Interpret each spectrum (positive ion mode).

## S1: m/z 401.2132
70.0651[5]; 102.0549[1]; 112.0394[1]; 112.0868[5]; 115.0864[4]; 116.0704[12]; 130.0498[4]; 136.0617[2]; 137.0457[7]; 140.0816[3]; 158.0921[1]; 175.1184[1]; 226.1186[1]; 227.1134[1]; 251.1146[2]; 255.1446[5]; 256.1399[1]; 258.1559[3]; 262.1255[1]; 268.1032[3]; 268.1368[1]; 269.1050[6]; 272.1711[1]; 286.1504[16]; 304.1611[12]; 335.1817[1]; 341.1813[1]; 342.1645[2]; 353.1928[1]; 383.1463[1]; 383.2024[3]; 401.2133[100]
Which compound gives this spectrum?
Likely formula C16H28N6O6 ([M+H]+, ion C16H29N6O6+). Class: Polypeptides. Estimated probability 0.97. It comes off at 423 s.
Annotated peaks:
- 70.0651 C4H8N+
- 102.0549 C4H8NO2+
- 112.0394 C5H6NO2+
- 112.0868 C5H10N3+
- 115.0864 C5H11N2O+
- 116.0704 C5H10NO2+
- 130.0498 C5H8NO3+
- 136.0617 C5H6N5+
- 137.0457 C5H5N4O+
- 140.0816 C6H10N3O+
- 158.0921 C6H12N3O2+
- 226.1186 C10H16N3O3+
- 227.1134 C9H15N4O3+
- 255.1446 C11H19N4O3+
- 258.1559 C10H20N5O3+
- 268.1032 C10H14N5O4+
- 272.1711 C11H22N5O3+
- 286.1504 C11H20N5O4+
- 304.1611 C11H22N5O5+
- 335.1817 C15H23N6O3+
- 353.1928 C15H25N6O4+
- 383.2024 C16H27N6O5+
- 401.2133 C16H29N6O6+ (precursor)

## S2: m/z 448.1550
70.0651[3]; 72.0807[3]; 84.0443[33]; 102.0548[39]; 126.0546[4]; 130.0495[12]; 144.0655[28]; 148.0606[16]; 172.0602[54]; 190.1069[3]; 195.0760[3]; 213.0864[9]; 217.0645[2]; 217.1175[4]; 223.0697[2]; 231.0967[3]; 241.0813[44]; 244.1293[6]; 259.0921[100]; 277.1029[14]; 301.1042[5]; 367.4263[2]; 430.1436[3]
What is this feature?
Likely formula C17H25N3O11 ([M+H]+, ion C17H26N3O11+). Estimated probability 0.97. It comes off at 430 s.
Candidates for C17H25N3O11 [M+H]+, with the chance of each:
- 0.20 CC(=O)NC(CCC(=O)O)C(=O)NC(CCC(=O)O)C(=O)NC(CCC(=O)O)C(=O)O (in silico)
- 0.80 something else
Annotated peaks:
- 84.0443 C4H6NO+
- 102.0548 C4H8NO2+
- 126.0546 C6H8NO2+
- 130.0495 C5H8NO3+
- 144.0655 C6H10NO3+
- 148.0606 C5H10NO4+
- 172.0602 C7H10NO4+
- 213.0864 C9H13N2O4+
- 217.1175 C9H17N2O4+
- 241.0813 C10H13N2O5+
- 244.1293 C10H18N3O4+
- 259.0921 C10H15N2O6+
- 277.1029 C10H17N2O7+

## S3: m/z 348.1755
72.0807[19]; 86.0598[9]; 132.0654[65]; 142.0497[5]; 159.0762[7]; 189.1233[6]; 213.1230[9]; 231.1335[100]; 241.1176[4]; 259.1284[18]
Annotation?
Likely formula C14H25N3O7 ([M+H]+, ion C14H26N3O7+). Estimated probability 0.99. It comes off at 425 s.
Annotated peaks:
- 72.0807 C4H10N+
- 86.0598 C4H8NO+
- 132.0654 C5H10NO3+
- 142.0497 C6H8NO3+
- 159.0762 C6H11N2O3+
- 189.1233 C8H17N2O3+
- 213.1230 C10H17N2O3+
- 231.1335 C10H19N2O4+
- 241.1176 C11H17N2O4+
- 259.1284 C11H19N2O5+

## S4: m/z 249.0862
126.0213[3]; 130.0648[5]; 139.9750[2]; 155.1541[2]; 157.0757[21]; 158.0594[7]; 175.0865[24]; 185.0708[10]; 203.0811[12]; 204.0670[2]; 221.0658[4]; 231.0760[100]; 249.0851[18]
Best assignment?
Tentative composition C12H13N2O4+. Estimated probability 0.67. It comes off at 429 s.
Annotated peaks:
- 130.0648 C9H8N+
- 157.0757 C10H9N2+
- 158.0594 C10H8NO+
- 175.0865 C10H11N2O+
- 185.0708 C11H9N2O+
- 203.0811 C11H11N2O2+
- 231.0760 C12H11N2O3+
- 249.0851 C12H13N2O4+ (precursor)

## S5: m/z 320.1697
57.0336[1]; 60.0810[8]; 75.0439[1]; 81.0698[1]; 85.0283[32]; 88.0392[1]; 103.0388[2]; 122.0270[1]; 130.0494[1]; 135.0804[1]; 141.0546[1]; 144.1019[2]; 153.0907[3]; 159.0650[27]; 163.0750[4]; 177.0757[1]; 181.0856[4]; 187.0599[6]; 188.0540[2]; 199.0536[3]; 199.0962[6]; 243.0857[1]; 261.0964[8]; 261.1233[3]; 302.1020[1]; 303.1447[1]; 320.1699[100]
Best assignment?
Likely formula C14H25NO7 ([M+H]+, ion C14H26NO7+). Class: Fatty Acyls. Estimated probability 0.93. It comes off at 424 s.
Annotated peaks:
- 60.0810 C3H10N+
- 81.0698 C6H9+
- 85.0283 C4H5O2+
- 103.0388 C4H7O3+
- 144.1019 C7H14NO2+
- 153.0907 C9H13O2+
- 159.0650 C7H11O4+
- 163.0750 C10H11O2+
- 187.0599 C8H11O5+
- 199.0962 C10H15O4+
- 261.0964 C11H17O7+
- 320.1699 C14H26NO7+ (precursor)

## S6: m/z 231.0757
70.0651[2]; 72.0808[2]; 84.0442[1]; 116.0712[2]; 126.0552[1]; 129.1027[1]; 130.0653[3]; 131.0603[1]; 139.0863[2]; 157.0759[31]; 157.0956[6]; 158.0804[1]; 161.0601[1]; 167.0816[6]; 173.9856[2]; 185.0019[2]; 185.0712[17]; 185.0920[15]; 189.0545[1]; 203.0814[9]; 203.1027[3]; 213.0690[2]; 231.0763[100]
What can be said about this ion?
The ion is C12H11N2O3+. Estimated probability 0.99. Possibly an in-source product of S4. It comes off at 430 s.
Annotated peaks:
- 130.0653 C9H8N+
- 131.0603 C8H7N2+
- 157.0759 C10H9N2+
- 185.0712 C11H9N2O+
- 189.0545 C11H9O3+
- 203.0814 C11H11N2O2+
- 231.0763 C12H11N2O3+ (precursor)

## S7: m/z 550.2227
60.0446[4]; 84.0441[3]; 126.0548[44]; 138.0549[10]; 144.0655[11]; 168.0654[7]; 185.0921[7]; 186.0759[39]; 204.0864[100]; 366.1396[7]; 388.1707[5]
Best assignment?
The ion is C22H36N3O13+. Class: Organooxygen compounds. Estimated probability 1.00. It comes off at 425 s.
Candidates, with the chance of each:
- 0.30 (NAG)(NAM)-A, CC(=O)NC1C(OC2C(CO)OC(O)C(NC(C)=O)C2OC(C)C(=O)NC(C)C(=O)O)OC(CO)C(O)C1O as [M+H-H2O]+
- 0.10 (NAG)(anNAM)-A, CC(=O)NC1C(OC2C3COC(O3)C(NC(C)=O)C2OC(C)C(=O)NC(C)C(=O)O)OC(CO)C(O)C1O as [M+H]+
- 0.60 something else
Annotated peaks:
- 126.0548 C6H8NO2+
- 138.0549 C7H8NO2+
- 144.0655 C6H10NO3+
- 168.0654 C8H10NO3+
- 185.0921 C8H13N2O3+
- 186.0759 C8H12NO4+
- 204.0864 C8H14NO5+
- 366.1396 C14H24NO10+
- 388.1707 C16H26N3O8+

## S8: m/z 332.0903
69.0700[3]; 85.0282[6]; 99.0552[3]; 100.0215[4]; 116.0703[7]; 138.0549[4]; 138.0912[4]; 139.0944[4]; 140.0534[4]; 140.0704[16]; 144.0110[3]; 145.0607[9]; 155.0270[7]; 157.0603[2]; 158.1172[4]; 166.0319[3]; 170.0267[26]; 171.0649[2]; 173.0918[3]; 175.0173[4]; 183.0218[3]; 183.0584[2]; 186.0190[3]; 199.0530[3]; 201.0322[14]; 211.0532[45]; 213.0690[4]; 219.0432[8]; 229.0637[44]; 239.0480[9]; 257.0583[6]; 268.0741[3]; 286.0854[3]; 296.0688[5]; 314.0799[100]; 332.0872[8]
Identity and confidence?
Tentative composition C12H18N3O6S+. This ion alone may not settle the call. Estimated probability 0.86. It comes off at 421 s.
Annotated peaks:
- 85.0282 C4H5O2+
- 100.0215 C4H6NS+
- 116.0703 C5H10NO2+
- 140.0534 C7H10NS+
- 140.0704 C7H10NO2+
- 145.0607 C5H9N2O3+
- 155.0270 C6H7N2OS+
- 158.1172 C8H16NO2+
- 170.0267 C7H8NO2S+
- 201.0322 C7H9N2O3S+
- 211.0532 C9H11N2O2S+
- 213.0690 C9H13N2O2S+
- 219.0432 C7H11N2O4S+
- 229.0637 C9H13N2O3S+
- 239.0480 C10H11N2O3S+
- 257.0583 C10H13N2O4S+
- 296.0688 C12H14N3O4S+
- 314.0799 C12H16N3O5S+
- 332.0872 C12H18N3O6S+ (precursor)

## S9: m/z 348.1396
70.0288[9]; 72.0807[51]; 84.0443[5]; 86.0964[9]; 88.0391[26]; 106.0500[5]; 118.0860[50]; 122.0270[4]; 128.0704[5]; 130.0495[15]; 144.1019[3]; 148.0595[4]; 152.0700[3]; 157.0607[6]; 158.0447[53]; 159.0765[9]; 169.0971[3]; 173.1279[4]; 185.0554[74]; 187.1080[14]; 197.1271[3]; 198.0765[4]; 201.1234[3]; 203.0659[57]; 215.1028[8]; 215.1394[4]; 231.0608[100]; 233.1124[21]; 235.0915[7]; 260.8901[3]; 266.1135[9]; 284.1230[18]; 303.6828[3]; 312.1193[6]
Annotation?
Likely formula C13H21N3O8 ([M+H]+, ion C13H22N3O8+). Estimated probability 0.96. It comes off at 422 s.
Candidates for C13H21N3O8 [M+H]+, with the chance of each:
- 0.47 Asp-Asp-Val, CC(C)C(NC(=O)C(CC(=O)O)NC(=O)C(N)CC(=O)O)C(=O)O
- 0.53 something else
Annotated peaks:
- 70.0288 C3H4NO+
- 72.0807 C4H10N+
- 84.0443 C4H6NO+
- 86.0964 C5H12N+
- 88.0391 C3H6NO2+
- 106.0500 C3H8NO3+
- 118.0860 C5H12NO2+
- 128.0704 C6H10NO2+
- 130.0495 C5H8NO3+
- 157.0607 C6H9N2O3+
- 158.0447 C6H8NO4+
- 159.0765 C6H11N2O3+
- 185.0554 C7H9N2O4+
- 187.1080 C8H15N2O3+
- 198.0765 C9H12NO4+
- 203.0659 C7H11N2O5+
- 215.1028 C9H15N2O4+
- 215.1394 C10H19N2O3+
- 231.0608 C8H11N2O6+
- 233.1124 C9H17N2O5+
- 235.0915 C8H15N2O6+
- 266.1135 C12H16N3O4+
- 284.1230 C12H18N3O5+
- 312.1193 C13H18N3O6+

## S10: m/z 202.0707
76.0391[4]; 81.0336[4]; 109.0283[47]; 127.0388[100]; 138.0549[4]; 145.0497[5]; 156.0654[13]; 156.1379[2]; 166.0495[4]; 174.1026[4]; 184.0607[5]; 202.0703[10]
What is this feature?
The ion is C8H12NO5+. Estimated probability 0.91. It comes off at 431 s.
Annotated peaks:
- 76.0391 C2H6NO2+
- 81.0336 C5H5O+
- 109.0283 C6H5O2+
- 127.0388 C6H7O3+
- 145.0497 C6H9O4+
- 156.0654 C7H10NO3+
- 166.0495 C8H8NO3+
- 184.0607 C8H10NO4+
- 202.0703 C8H12NO5+ (precursor)

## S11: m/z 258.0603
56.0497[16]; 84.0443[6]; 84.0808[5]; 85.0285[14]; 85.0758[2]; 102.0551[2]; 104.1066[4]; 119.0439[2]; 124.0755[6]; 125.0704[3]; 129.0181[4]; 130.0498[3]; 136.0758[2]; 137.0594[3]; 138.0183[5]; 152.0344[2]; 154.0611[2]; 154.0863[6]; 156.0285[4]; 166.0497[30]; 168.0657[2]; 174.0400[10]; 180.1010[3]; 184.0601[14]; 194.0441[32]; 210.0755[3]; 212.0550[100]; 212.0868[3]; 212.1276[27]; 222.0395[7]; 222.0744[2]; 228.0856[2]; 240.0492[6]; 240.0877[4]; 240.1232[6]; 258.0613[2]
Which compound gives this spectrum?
Likely formula C10H11NO7 ([M+H]+, ion C10H12NO7+). Class: Carboxylic acids and derivatives. Estimated probability 0.72. It comes off at 421 s.
Annotated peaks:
- 56.0497 C3H6N+
- 84.0443 C4H6NO+
- 85.0285 C4H5O2+
- 124.0755 C7H10NO+
- 138.0183 C6H4NO3+
- 166.0497 C8H8NO3+
- 174.0400 C6H8NO5+
- 184.0601 C8H10NO4+
- 194.0441 C9H8NO4+
- 212.0550 C9H10NO5+
- 222.0395 C10H8NO5+
- 240.0492 C10H10NO6+
- 258.0613 C10H12NO7+ (precursor)

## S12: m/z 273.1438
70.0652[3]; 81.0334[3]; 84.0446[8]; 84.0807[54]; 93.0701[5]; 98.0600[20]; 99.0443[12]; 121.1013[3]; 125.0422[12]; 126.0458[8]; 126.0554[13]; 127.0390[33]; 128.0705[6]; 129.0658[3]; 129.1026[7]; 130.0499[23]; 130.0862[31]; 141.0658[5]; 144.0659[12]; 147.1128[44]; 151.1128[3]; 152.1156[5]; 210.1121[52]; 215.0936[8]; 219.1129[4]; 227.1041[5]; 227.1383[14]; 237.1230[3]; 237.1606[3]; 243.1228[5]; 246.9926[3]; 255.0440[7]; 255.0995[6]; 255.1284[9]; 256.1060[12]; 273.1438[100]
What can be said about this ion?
Likely formula C12H20N2O5 ([M+H]+, ion C12H21N2O5+). Estimated probability 0.97. It comes off at 430 s.
Candidates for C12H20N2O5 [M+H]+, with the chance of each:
- 0.11 NC(CCCCNC(=O)CC=CCC(=O)O)C(=O)O (in silico)
- 0.06 CC(=CC(=O)NCCCCC(N)C(=O)O)CC(=O)O (in silico)
- 0.83 something else
Annotated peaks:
- 70.0652 C4H8N+
- 81.0334 C5H5O+
- 84.0446 C4H6NO+
- 84.0807 C5H10N+
- 93.0701 C7H9+
- 98.0600 C5H8NO+
- 99.0443 C5H7O2+
- 121.1013 C9H13+
- 126.0458 C10H6+•
- 126.0554 C6H8NO2+
- 127.0390 C6H7O3+
- 128.0705 C6H10NO2+
- 129.0658 C5H9N2O2+
- 129.1026 C6H13N2O+
- 130.0499 C5H8NO3+
- 130.0862 C6H12NO2+
- 141.0658 C6H9N2O2+
- 144.0659 C6H10NO3+
- 147.1128 C6H15N2O2+
- 210.1121 C11H16NO3+
- 219.1129 C12H15N2O2+
- 227.1383 C11H19N2O3+
- 237.1230 C12H17N2O3+
- 273.1438 C12H21N2O5+ (precursor)

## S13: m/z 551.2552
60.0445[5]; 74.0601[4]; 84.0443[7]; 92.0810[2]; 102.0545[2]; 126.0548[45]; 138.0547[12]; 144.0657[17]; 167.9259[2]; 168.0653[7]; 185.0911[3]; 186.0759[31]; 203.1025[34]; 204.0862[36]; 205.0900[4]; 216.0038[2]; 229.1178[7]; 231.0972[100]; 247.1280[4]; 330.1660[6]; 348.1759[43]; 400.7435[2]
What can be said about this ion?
Likely formula C22H38N4O12 ([M+H]+, ion C22H39N4O12+). Estimated probability 0.99. It comes off at 420 s.
Candidates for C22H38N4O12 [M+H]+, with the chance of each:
- 0.11 CC(=O)NC1C(OC(C)C(N)C(=O)NC(CCC(=O)O)C(=O)NC(C(=O)O)C(C)C)OC(CO)C(O)C1O (in silico)
- 0.89 something else
Annotated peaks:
- 60.0445 C2H6NO+
- 74.0601 C3H8NO+
- 84.0443 C4H6NO+
- 126.0548 C6H8NO2+
- 138.0547 C7H8NO2+
- 144.0657 C6H10NO3+
- 168.0653 C8H10NO3+
- 186.0759 C8H12NO4+
- 203.1025 C8H15N2O4+
- 204.0862 C8H14NO5+
- 229.1178 C10H17N2O4+
- 231.0972 C9H15N2O5+
- 247.1280 C10H19N2O5+
- 330.1660 C14H24N3O6+
- 348.1759 C14H26N3O7+

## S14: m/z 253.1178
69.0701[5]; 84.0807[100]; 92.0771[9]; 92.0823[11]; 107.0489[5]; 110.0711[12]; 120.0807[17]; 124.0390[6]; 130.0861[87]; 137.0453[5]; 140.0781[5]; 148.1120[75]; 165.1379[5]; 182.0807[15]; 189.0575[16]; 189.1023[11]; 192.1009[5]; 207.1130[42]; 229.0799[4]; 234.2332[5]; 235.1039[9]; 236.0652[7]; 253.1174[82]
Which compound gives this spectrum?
Likely formula C12H16N2O4 ([M+H]+, ion C12H17N2O4+). Class: Carboxylic acids and derivatives. Estimated probability 0.99. It comes off at 429 s.
Annotated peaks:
- 69.0701 C5H9+
- 84.0807 C5H10N+
- 107.0489 C7H7O+
- 120.0807 C8H10N+
- 124.0390 C6H6NO2+
- 130.0861 C6H12NO2+
- 148.1120 C10H14N+
- 165.1379 C10H17N2+
- 182.0807 C9H12NO3+
- 189.1023 C11H13N2O+
- 192.1009 C11H14NO2+
- 207.1130 C11H15N2O2+
- 253.1174 C12H17N2O4+ (precursor)

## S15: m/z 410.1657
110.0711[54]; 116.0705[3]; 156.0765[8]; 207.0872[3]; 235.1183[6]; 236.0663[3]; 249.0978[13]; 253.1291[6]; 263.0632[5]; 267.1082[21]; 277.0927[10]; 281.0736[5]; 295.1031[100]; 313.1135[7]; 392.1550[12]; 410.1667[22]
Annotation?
Likely formula C17H23N5O7 ([M+H]+, ion C17H24N5O7+). Class: Polypeptides. Estimated probability 0.99. It comes off at 420 s.
Candidates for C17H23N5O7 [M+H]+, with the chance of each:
- 0.22 CC(=O)NC(CC(=O)O)C(=O)NC(Cc1cnc[nH]1)C(=O)N1CCCC1C(=O)O (in silico)
- 0.78 something else
Annotated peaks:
- 110.0711 C5H8N3+
- 156.0765 C6H10N3O2+
- 249.0978 C11H13N4O3+
- 253.1291 C11H17N4O3+
- 267.1082 C11H15N4O4+
- 277.0927 C12H13N4O4+
- 295.1031 C12H15N4O5+
- 313.1135 C12H17N4O6+
- 392.1550 C17H22N5O6+
- 410.1667 C17H24N5O7+ (precursor)

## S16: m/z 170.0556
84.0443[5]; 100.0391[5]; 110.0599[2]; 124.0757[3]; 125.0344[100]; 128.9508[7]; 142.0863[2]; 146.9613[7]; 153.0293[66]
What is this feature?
The ion is C6H8N3O3+. Class: Diazines. Estimated probability 1.00. It comes off at 420 s.
Annotated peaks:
- 84.0443 C4H6NO+
- 100.0391 C4H6NO2+
- 125.0344 C5H5N2O2+
- 153.0293 C6H5N2O3+

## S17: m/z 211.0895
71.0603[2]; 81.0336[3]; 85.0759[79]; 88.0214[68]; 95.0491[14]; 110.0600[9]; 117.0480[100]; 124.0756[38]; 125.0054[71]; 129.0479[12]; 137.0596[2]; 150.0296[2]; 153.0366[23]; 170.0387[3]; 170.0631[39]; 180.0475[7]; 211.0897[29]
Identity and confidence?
The ion is C10H15N2OS+. Estimated probability 0.99. It comes off at 430 s.
Annotated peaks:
- 85.0759 C4H9N2+
- 88.0214 C3H6NS+
- 95.0491 C6H7O+
- 110.0600 C6H8NO+
- 117.0480 C4H9N2S+
- 124.0756 C7H10NO+
- 125.0054 C6H5OS+
- 129.0479 C5H9N2S+
- 153.0366 C8H9OS+
- 170.0631 C8H12NOS+
- 180.0475 C9H10NOS+
- 211.0897 C10H15N2OS+ (precursor)

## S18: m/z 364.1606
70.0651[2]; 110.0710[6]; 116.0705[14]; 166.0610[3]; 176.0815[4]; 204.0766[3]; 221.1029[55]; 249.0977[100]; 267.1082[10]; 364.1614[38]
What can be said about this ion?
Putatively Pglu-his-pro (C16H21N5O5, [M+H]+): O=C1CCC(C(=O)NC(Cc2cnc[nH]2)C(=O)N2CCCC2C(=O)O)N1. It comes off at 422 s.
Annotated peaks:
- 70.0651 C4H8N+ pyrrolinium (proline/pyrrolidine immonium)
- 110.0710 C5H8N3+ histidine immonium
- 116.0705 C5H10NO2+
- 166.0610 C7H8N3O2+
- 176.0815 C9H10N3O+
- 204.0766 C10H10N3O2+
- 221.1029 C10H13N4O2+ from *C(Cc1cnc[nH]1)NC(=O)C1CCC(=O)N1
- 249.0977 C11H13N4O3+
- 267.1082 C11H15N4O4+
- 364.1614 C16H22N5O5+ (precursor)

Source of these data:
Source: Homo sapiens
Sample metadata: method: LC-MS/MS positive, data-dependent MS2 setting IE2; material: meconium
Project: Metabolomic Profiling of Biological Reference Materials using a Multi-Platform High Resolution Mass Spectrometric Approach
Tags: Metabolomics, Biofluid
